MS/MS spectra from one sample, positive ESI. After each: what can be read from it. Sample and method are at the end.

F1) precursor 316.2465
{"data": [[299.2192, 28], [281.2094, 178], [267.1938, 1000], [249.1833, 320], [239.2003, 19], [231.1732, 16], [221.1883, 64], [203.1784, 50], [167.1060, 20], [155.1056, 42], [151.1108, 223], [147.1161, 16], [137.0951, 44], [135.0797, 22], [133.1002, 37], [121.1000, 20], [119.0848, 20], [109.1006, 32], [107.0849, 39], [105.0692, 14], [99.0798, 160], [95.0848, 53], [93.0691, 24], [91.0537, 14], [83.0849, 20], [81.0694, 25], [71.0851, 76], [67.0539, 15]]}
The ion is C17H34NO4+. RT = 9.7 min.
Peaks: 71.0851: C5H11+ | 95.0848: C7H11+ | 99.0798: C6H11O+ | 137.0951: C9H13O+ | 151.1108: C10H15O+ | 155.1056: C9H15O2+ | 203.1784: C15H23+ | 221.1883: C15H25O+ loss of C2H9NO3 | 249.1833: C16H25O2+ loss of CH9NO2 | 267.1938: C16H27O3+ loss of CH7NO | 281.2094: C17H29O3+ loss of H2O + NH3

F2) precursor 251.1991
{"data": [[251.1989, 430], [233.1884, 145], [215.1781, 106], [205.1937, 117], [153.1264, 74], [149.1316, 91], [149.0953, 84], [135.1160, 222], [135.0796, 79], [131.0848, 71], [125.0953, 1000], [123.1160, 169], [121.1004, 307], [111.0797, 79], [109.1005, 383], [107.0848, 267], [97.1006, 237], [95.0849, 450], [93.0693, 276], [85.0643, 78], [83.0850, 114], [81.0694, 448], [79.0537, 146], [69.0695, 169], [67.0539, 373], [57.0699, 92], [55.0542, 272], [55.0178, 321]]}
The ion is C16H27O2+. RT = 9.7 min.
Peaks: 55.0178: C3H3O+ | 55.0542: C4H7+ | 57.0699: C4H9+ | 67.0539: C5H7+ | 69.0695: C5H9+ | 79.0537: C6H7+ | 81.0694: C6H9+ | 83.0850: C6H11+ | 85.0643: C5H9O+ | 93.0693: C7H9+ | 95.0849: C7H11+ | 97.1006: C7H13+ | 107.0848: C8H11+ | 109.1005: C8H13+ | 111.0797: C7H11O+ | 121.1004: C9H13+ | 123.1160: C9H15+ | 125.0953: C8H13O+ | 131.0848: C10H11+ | 135.0796: C9H11O+ | 135.1160: C10H15+ | 149.0953: C10H13O+ | 149.1316: C11H17+ | 153.1264: C10H17O+ loss of C6H10O | 205.1937: C15H25+ loss of CH2O2 | 215.1781: C16H23+ loss of 2 H2O | 233.1884: C16H25O+ loss of H2O | 251.1989: precursor

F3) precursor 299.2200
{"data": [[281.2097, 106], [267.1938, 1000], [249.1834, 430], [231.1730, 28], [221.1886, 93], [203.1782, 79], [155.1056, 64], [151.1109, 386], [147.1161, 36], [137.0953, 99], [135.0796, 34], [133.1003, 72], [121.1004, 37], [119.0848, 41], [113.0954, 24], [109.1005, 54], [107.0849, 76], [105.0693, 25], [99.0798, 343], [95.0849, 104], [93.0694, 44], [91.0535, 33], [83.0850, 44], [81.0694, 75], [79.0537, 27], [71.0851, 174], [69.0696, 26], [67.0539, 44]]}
C17H31O4+; most likely C17H30O4 as [M+H]+. No structure assigned. RT = 9.7 min.
Peaks: 67.0539: C5H7+ | 71.0851: C5H11+ | 81.0694: C6H9+ | 83.0850: C6H11+ | 93.0694: C7H9+ | 95.0849: C7H11+ | 99.0798: C6H11O+ | 107.0849: C8H11+ | 109.1005: C8H13+ | 119.0848: C9H11+ | 133.1003: C10H13+ | 137.0953: C9H13O+ | 151.1109: C10H15O+ | 155.1056: C9H15O2+ | 203.1782: C15H23+ loss of C2H8O4 | 221.1886: C15H25O+ loss of C2H6O3 | 249.1834: C16H25O2+ loss of CH6O2 | 267.1938: C16H27O3+ loss of CH4O | 281.2097: C17H29O3+ loss of H2O

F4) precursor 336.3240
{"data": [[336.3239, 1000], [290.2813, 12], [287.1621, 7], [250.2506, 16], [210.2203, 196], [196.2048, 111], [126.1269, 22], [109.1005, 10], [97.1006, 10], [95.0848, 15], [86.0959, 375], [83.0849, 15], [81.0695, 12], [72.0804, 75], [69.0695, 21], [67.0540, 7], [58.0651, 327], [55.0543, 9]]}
Best ion formula, uncertain: C22H42NO+. RT = 9.7 min.
Peaks: 58.0651: C3H8N+ | 69.0695: C5H9+ | 72.0804: C4H10N+ | 86.0959: C5H12N+ | 126.1269: C8H16N+ | 196.2048: C13H26N+ | 210.2203: C14H28N+ | 250.2506: C17H32N+ loss of C5H10O | 336.3239: precursor

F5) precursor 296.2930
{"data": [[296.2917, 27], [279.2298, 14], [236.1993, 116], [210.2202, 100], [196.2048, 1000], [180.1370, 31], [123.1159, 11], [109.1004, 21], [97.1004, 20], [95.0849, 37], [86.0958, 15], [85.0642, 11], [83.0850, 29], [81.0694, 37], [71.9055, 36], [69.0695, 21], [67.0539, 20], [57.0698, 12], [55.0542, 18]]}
C19H38NO+; most likely C19H37NO as [M+H]+. No structure assigned. RT = 9.7 min.
Peaks: 196.2048: C13H26N+ | 210.2202: C14H28N+ loss of C5H10O | 296.2917: precursor

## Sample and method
Listed for the study as a whole: environmental samples, Synechococcus
Acquired on: Q Exactive Plus
Preparation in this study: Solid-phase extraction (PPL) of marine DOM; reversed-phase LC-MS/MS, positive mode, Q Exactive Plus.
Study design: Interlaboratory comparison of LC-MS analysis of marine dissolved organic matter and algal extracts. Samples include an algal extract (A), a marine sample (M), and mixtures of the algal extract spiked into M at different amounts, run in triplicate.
Method: positive mode MS2, Q Exactive Plus
Material: algal extract
Project: DOM Inter-Laboratory-LCMS-2021-Lab030
